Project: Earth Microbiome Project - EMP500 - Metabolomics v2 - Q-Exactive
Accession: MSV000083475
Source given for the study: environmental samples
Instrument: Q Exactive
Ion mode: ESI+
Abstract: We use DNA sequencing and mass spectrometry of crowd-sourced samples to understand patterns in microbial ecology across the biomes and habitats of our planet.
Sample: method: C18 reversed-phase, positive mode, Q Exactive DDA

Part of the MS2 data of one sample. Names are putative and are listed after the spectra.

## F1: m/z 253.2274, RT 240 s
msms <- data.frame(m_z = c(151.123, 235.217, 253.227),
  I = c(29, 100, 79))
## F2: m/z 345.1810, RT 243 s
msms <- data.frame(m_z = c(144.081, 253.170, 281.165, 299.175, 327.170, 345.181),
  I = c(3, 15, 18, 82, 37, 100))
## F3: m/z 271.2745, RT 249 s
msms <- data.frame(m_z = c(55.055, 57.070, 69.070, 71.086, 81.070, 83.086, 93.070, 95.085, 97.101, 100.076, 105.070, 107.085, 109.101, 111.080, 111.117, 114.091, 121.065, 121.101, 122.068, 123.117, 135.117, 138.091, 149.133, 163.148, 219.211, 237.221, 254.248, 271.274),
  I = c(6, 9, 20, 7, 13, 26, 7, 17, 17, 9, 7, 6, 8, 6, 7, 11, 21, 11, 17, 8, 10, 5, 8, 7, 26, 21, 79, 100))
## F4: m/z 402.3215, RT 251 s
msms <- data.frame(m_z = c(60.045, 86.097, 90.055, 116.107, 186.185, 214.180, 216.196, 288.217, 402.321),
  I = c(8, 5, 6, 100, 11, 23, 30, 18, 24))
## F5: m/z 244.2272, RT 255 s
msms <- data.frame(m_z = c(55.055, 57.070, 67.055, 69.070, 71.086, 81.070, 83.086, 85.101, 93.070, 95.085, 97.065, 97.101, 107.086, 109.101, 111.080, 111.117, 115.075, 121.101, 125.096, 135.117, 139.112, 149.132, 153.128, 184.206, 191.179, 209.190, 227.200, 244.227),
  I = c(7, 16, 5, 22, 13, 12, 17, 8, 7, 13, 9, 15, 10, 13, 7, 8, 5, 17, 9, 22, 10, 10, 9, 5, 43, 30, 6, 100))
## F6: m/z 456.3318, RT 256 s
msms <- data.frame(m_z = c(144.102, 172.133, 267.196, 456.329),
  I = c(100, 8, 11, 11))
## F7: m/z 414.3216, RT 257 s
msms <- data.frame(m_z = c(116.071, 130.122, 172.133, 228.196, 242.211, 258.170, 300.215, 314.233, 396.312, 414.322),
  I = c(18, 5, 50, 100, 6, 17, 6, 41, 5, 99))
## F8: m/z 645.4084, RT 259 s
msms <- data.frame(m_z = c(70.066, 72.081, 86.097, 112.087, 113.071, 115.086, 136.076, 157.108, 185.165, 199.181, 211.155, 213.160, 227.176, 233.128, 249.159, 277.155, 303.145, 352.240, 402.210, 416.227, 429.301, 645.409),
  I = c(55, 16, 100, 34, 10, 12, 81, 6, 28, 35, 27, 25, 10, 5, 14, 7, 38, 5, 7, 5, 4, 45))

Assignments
F1 (253.2274): C15H29N2O+; most likely C15H28N2O as [M+H]+. No structure assigned.
Peak assignments: 151.123 C9H15N2+ (C6H14O lost); 235.217 C15H27N2+ (H2O lost); 253.227 C15H29N2O+ precursor
F2 (345.1810): C19H25N2O4+; most likely C19H24N2O4 as [M+H]+. No structure assigned.
Peak assignments: 144.081 C10H10N+; 253.170 C17H21N2+ (C2H4O4 lost); 281.165 C18H21N2O+ (CH2O2 + H2O lost); 299.175 C18H23N2O2+ (CH2O2 lost); 327.170 C19H23N2O3+ (H2O lost); 345.181 C19H25N2O4+ precursor
F3 (271.2745): C16H35N2O+; most likely C16H34N2O as [M+H]+. No structure assigned.
Peak assignments: 55.055 C4H7+; 57.070 C4H9+; 69.070 C5H9+; 71.086 C5H11+; 81.070 C6H9+ (C10H26N2O lost); 83.086 C6H11+ (C10H24N2O lost); 93.070 C7H9+ (C9H26N2O lost); 95.085 C7H11+ (C9H24N2O lost); 97.101 C7H13+ (C9H22N2O lost); 100.076 C5H10NO+ (C11H25N lost); 105.070 C8H9+ (C8H26N2O lost); 107.085 C8H11+ (C8H24N2O lost); 109.101 C8H13+ (C8H22N2O lost); 111.080 C7H11O+ (C9H24N2 lost); 111.117 C8H15+ (C8H20N2O lost); 114.091 C6H12NO+ (C10H23N lost); 123.117 C9H15+ (C7H20N2O lost); 135.117 C10H15+ (C6H20N2O lost); 149.133 C11H17+ (C5H18N2O lost); 254.248 C16H32NO+ (NH3 lost); 271.274 C16H35N2O+ precursor
Possible structures for C16H34N2O [M+H]+ (probability): 15% 16-aminohexadecanamide, NCCCCCCCCCCCCCCCC(N)=O; 85% none of these
F4 (402.3215): Ion formula probably C22H44NO5+. Another ion of the same compound would help confirm this.
Peak assignments: 186.185 C11H24NO+; 214.180 C12H24NO2+ (C10H20O3 lost); 216.196 C12H26NO2+ (C10H18O3 lost); 288.217 C15H30NO4+ (C7H14O lost); 402.321 C22H44NO5+ precursor
F5 (244.2272): Ion formula C14H30NO2+; adduct and structure open.
Peak assignments: 55.055 C4H7+ (C10H23NO2 lost); 57.070 C4H9+ (C10H21NO2 lost); 67.055 C5H7+ (C9H23NO2 lost); 69.070 C5H9+ (C9H21NO2 lost); 71.086 C5H11+ (C9H19NO2 lost); 81.070 C6H9+ (C8H21NO2 lost); 83.086 C6H11+ (C8H19NO2 lost); 85.101 C6H13+ (C8H17NO2 lost); 93.070 C7H9+ (C7H21NO2 lost); 95.085 C7H11+ (C7H19NO2 lost); 97.065 C6H9O+ (C8H21NO lost); 97.101 C7H13+ (C7H17NO2 lost); 107.086 C8H11+ (C6H19NO2 lost); 109.101 C8H13+ (C6H17NO2 lost); 111.080 C7H11O+ (C7H19NO lost); 111.117 C8H15+ (C6H15NO2 lost); 115.075 C6H11O2+ (C8H19N lost); 125.096 C8H13O+ (C6H17NO lost); 149.132 C11H17+ (C3H13NO2 lost); 184.206 C12H26N+ (C2H4O2 lost); 191.179 C14H23+ (2 H2O + NH3 lost); 209.190 C14H25O+ (H2O + NH3 lost); 227.200 C14H27O2+ (NH3 lost); 244.227 C14H30NO2+ precursor
F6 (456.3318): Ion formula probably C25H46NO6+.
Peak assignments: 144.102 C7H14NO2+; 172.133 C9H18NO2+; 267.196 C16H27O3+ (C9H19NO3 lost); 456.329 C25H46NO6+ precursor
F7 (414.3216): Ion formula C23H44NO5+; adduct and structure open.
Peak assignments: 116.071 C5H10NO2+; 130.122 C7H16NO+; 172.133 C9H18NO2+; 228.196 C13H26NO2+ (C10H18O3 lost); 242.211 C14H28NO2+ (C9H16O3 lost); 258.170 C13H24NO4+ (C10H20O lost); 314.233 C17H32NO4+ (C6H12O lost); 396.312 C23H42NO4+ (H2O lost); 414.322 C23H44NO5+ precursor
F8 (645.4084): C32H53N8O6+; most likely C32H52N8O6 as [M+H]+. No structure assigned.
Peak assignments: 70.066 C4H8N+; 72.081 C4H10N+; 86.097 C5H12N+; 112.087 C5H10N3+; 113.071 C5H9N2O+; 115.086 C5H11N2O+; 136.076 C8H10NO+; 157.108 C6H13N4O+; 185.165 C10H21N2O+; 199.181 C11H23N2O+; 211.155 C10H19N4O+; 213.160 C11H21N2O2+; 227.176 C12H23N2O2+; 233.128 C13H17N2O2+; 249.159 C14H21N2O2+; 277.155 C15H21N2O3+; 303.145 C15H19N4O3+; 402.210 C15H28N7O6+; 645.409 C32H53N8O6+ precursor
